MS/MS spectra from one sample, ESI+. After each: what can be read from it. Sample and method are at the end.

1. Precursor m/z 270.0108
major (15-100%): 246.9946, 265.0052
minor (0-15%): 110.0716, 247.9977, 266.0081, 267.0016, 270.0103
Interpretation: No annotation. Eluted at 58 s.

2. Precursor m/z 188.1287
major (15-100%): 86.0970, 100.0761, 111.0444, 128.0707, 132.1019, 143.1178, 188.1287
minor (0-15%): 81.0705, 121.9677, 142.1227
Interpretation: The ion is C9H18NO3+. Eluted at 48 s.
Peak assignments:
  81.0705 C6H9+ (C3H9NO3 lost)
  86.0970 C5H12N+ (C4H6O3 lost)
  100.0761 C5H10NO+ (C4H8O2 lost)
  111.0444 C6H7O2+ (C3H11NO lost)
  128.0707 C6H10NO2+ (C3H8O lost)
  132.1019 C6H14NO2+ (C3H4O lost)
  142.1227 C8H16NO+ (CH2O2 lost)
  188.1287 precursor

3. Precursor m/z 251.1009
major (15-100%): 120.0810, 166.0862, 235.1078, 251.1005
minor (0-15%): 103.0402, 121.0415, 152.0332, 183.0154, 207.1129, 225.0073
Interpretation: No confident match or formula. Eluted at 47 s.

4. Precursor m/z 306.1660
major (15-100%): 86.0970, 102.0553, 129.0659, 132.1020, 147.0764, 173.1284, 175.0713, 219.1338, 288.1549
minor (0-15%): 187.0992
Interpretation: Ion C12H24N3O6+, likely [M+H]+ of C12H23N3O6; structure open. Eluted at 49 s.
Possible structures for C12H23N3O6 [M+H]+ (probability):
  Ser-Ser-Leu, CC(C)CC(NC(=O)C(CO)NC(=O)C(N)CO)C(=O)O 0.49
  Ser-Ser-Ile, CCC(C)C(NC(=O)C(CO)NC(=O)C(N)CO)C(=O)O 0.10
  not listed 0.41
Peak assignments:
  86.0970 C5H12N+
  102.0553 C4H8NO2+
  129.0659 C5H9N2O2+ (C7H15NO4 lost)
  132.1020 C6H14NO2+ (C6H10N2O4 lost)
  147.0764 C5H11N2O3+ (C7H13NO3 lost)
  173.1284 C8H17N2O2+ (C4H7NO4 lost)
  175.0713 C6H11N2O4+ (C6H13NO2 lost)
  219.1338 C9H19N2O4+ (C3H5NO2 lost)
  288.1549 C12H22N3O5+ (H2O lost)

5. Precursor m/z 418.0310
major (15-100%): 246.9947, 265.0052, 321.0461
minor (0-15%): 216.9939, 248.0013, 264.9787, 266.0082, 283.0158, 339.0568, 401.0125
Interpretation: No confident match or formula. Eluted at 56 s.

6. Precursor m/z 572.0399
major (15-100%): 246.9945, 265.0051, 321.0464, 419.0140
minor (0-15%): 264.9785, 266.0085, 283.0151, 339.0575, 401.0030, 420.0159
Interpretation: No confident match or formula. Eluted at 56 s.

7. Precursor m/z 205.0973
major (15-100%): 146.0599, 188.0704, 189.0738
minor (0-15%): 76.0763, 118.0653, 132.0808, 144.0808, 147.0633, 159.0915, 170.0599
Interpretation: C11H12N2O2, seen as [M+H]+. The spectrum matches Tryptophan, NC(Cc1c[nH]c2ccccc12)C(=O)O (MSI level 2). Could also be O=C(O)CNCc1c[nH]c2ccccc12. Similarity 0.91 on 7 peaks. Eluted at 59 s.
Peak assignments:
  118.0653 C8H8N+ (C3H5NO2 lost)
  132.0808 C9H10N+ (C2H3NO2 lost)
  144.0808 C10H10N+ (CH3NO2 lost)
  146.0599 C9H8NO+ (C2H5NO lost)
  159.0915 C10H11N2+ (CH2O2 lost)
  170.0599 C11H8NO+ (H2O + NH3 lost)
  188.0704 C11H10NO2+ (NH3 lost)

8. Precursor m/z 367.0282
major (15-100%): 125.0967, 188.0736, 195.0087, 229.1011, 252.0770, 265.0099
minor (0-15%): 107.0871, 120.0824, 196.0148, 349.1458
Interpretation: Unassigned. Eluted at 58 s.

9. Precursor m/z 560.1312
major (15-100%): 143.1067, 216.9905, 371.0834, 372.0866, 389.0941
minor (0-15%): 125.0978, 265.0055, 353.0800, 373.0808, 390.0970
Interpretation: No annotation. Eluted at 60 s.

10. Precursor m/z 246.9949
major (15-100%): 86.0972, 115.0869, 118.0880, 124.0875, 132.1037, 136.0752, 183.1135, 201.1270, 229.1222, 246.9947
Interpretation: Unassigned. Eluted at 61 s.

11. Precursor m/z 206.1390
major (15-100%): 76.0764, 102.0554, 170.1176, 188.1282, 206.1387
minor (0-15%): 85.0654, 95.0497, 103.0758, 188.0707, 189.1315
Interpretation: Neutral formula C9H19NO4 ([M+H]+); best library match Dexpanthenol, SMILES CC(C)(CO)C(O)C(=O)NCCCO. Eluted at 54 s.
Peak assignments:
  76.0764 C3H10NO+ (C6H10O3 lost)
  85.0654 C5H9O+ (C4H11NO3 lost)
  95.0497 C6H7O+ (C3H13NO3 lost)
  102.0554 C4H8NO2+ (C5H12O2 lost)
  103.0758 C5H11O2+ (C4H9NO2 lost)
  170.1176 C9H16NO2+ (2 H2O lost)
  188.1282 C9H18NO3+ (H2O lost)
  206.1387 precursor

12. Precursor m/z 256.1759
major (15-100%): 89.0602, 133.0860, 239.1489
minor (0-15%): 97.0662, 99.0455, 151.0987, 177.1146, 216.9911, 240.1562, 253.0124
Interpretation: The ion is C10H26NO6+. This ion alone may not settle the call. Eluted at 53 s.
Peak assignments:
  89.0602 C4H9O2+ (C6H17NO4 lost)
  133.0860 C6H13O3+ (C4H13NO3 lost)
  239.1489 C10H23O6+ (NH3 lost)

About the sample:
Species: Homo sapiens
MS platform: Q Exactive
Preparation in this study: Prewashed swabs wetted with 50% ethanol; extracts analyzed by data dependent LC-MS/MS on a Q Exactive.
Material: skin and surface swab
Extract: 50% ethanol swab
Data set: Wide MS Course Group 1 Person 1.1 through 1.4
